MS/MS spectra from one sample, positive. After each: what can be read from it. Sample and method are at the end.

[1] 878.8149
95.085 = 156 "C7H11+"
97.101 = 89 "C7H13+"
109.101 = 138 "C8H13+"
111.117 = 52 "C8H15+"
121.101 = 43 "C9H13+"
123.117 = 76 "C9H15+"
135.117 = 53 "C10H15+"
137.132 = 38
239.237 = 90 "C16H31O+"
247.242 = 42 "C18H31+"
265.252 = 128 "C18H33O+"
267.268 = 66 "C18H35O+"
577.518 = 945 "C37H69O4+"
579.533 = 999 "C37H71O4+"
605.549 = 944 "C39H73O4+"
-> [M+NH4]+ of TG 52:1, C55H104O6 (rule-based lipid annotation). RT = 1736 s

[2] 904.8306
95.085 = 119 "C7H11+"
97.101 = 66 "C7H13+"
109.101 = 86 "C8H13+"
111.116 = 41 "C8H15+"
121.101 = 56 "C9H13+"
123.117 = 52 "C9H15+"
135.117 = 61 "C10H15+"
137.132 = 32
149.132 = 33
247.242 = 53 "C18H31+"
265.252 = 154 "C18H33O+"
267.268 = 53 "C18H35O+"
339.289 = 34
341.305 = 36
603.534 = 744 "C39H71O4+"
605.549 = 999 "C39H73O4+"
607.565 = 141 "C39H75O4+"
631.565 = 45 "C41H75O4+"
-> triacylglycerol; TG 54:2; C57H106O6; [M+NH4]+. RT = 1737 s

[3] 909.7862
95.085 = 14 "C7H11+"
97.101 = 9 "C7H13+"
109.101 = 11 "C8H13+"
121.101 = 6 "C9H13+"
135.117 = 6 "C10H15+"
265.252 = 19 "C18H33O+"
267.268 = 7 "C18H35O+"
603.534 = 114 "C39H71O4+"
604.537 = 29
605.550 = 143 "C39H73O4+"
606.554 = 37
607.566 = 21 "C39H75O4+"
608.569 = 7
625.516 = 142 "C39H70NaO4+"
626.520 = 42
627.531 = 145
628.535 = 41
629.547 = 21
630.553 = 6
653.547 = 8 "C41H74NaO4+"
909.786 = 999 "precursor"
-> Likely formula C57H106O6 ([M+Na]+, ion C57H106NaO6+). Class: Glycerolipids. (p = 0.94). RT = 1737 s

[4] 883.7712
95.085 = 12 "C7H11+"
97.101 = 7 "C7H13+"
109.101 = 11 "C8H13+"
123.117 = 7 "C9H15+"
239.237 = 9 "C16H31O+"
265.252 = 11 "C18H33O+"
267.268 = 7 "C18H35O+"
577.518 = 103 "C37H69O4+"
578.522 = 23
579.534 = 102
580.538 = 22
599.500 = 110 "C37H68NaO4+"
600.504 = 25
601.516 = 95
602.519 = 21
605.549 = 101
606.554 = 23
627.531 = 104 "C39H72NaO4+"
628.535 = 24
883.770 = 999 "precursor"
-> Likely formula C55H104O6 ([M+Na]+, ion C55H104NaO6+). Class: Glycerolipids. (p = 0.99). RT = 1738 s

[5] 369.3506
95.085 = 43 "C7H11+"
109.101 = 55 "C8H13+"
111.116 = 19 "C8H15+"
121.101 = 26 "C9H13+"
123.117 = 35 "C9H15+"
133.101 = 24 "C10H13+"
135.117 = 94 "C10H15+"
147.117 = 118 "C11H15+"
149.132 = 59 "C11H17+"
161.132 = 124 "C12H17+"
163.148 = 29 "C12H19+"
175.148 = 65 "C13H19+"
189.164 = 41 "C14H21+"
201.164 = 25 "C15H21+"
203.179 = 45 "C15H23+"
205.195 = 21 "C15H25+"
215.179 = 51 "C16H23+"
217.195 = 21 "C16H25+"
219.210 = 24 "C16H27+"
229.195 = 27 "C17H25+"
233.226 = 37 "C17H29+"
243.210 = 56 "C18H27+"
247.242 = 25 "C18H31+"
257.226 = 45 "C19H29+"
259.242 = 49 "C19H31+"
273.257 = 33 "C20H33+"
287.273 = 37 "C21H35+"
369.351 = 999 "precursor"
-> Composition C27H45+; not identified further. (p = 1.00). RT = 1741 s

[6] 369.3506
95.085 = 44 "C7H11+"
109.101 = 59 "C8H13+"
111.117 = 22 "C8H15+"
121.101 = 27 "C9H13+"
123.117 = 36 "C9H15+"
133.101 = 22 "C10H13+"
135.117 = 102 "C10H15+"
147.117 = 127 "C11H15+"
149.132 = 63 "C11H17+"
161.132 = 142 "C12H17+"
163.148 = 36 "C12H19+"
175.148 = 74 "C13H19+"
189.164 = 47 "C14H21+"
201.164 = 28 "C15H21+"
203.179 = 42 "C15H23+"
205.195 = 24 "C15H25+"
215.179 = 53 "C16H23+"
217.195 = 25 "C16H25+"
219.211 = 29 "C16H27+"
229.195 = 32 "C17H25+"
233.226 = 41 "C17H29+"
243.211 = 61 "C18H27+"
247.242 = 26 "C18H31+"
257.226 = 51 "C19H29+"
259.242 = 53 "C19H31+"
273.258 = 36 "C20H33+"
287.273 = 42 "C21H35+"
369.351 = 999 "precursor"
-> Composition C27H45+; not identified further. Class: Steroids and steroid derivatives. (p = 1.00). RT = 1755 s

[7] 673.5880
95.085 = 36
109.101 = 43 "C8H13+"
135.117 = 56 "C10H15+"
147.117 = 80 "C11H15+"
149.132 = 36
161.132 = 94 "C12H17+"
175.148 = 43 "C13H19+"
243.211 = 31
305.245 = 999 "C18H34NaO2+"
306.248 = 111
369.351 = 271 "C27H45+"
370.354 = 43
673.588 = 664 "precursor"
-> Likely formula C45H78O2 ([M+Na]+, ion C45H78NaO2+). (p = 0.97). RT = 1758 s

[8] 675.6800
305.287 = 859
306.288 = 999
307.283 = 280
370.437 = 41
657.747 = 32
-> Unknown. RT = 1759 s

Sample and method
Sample origin: Homo sapiens
MS platform: LTQ Velos ETD
Clinical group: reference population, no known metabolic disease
Material: blood plasma
Method: LC-MS/MS lipidomics positive mode
Data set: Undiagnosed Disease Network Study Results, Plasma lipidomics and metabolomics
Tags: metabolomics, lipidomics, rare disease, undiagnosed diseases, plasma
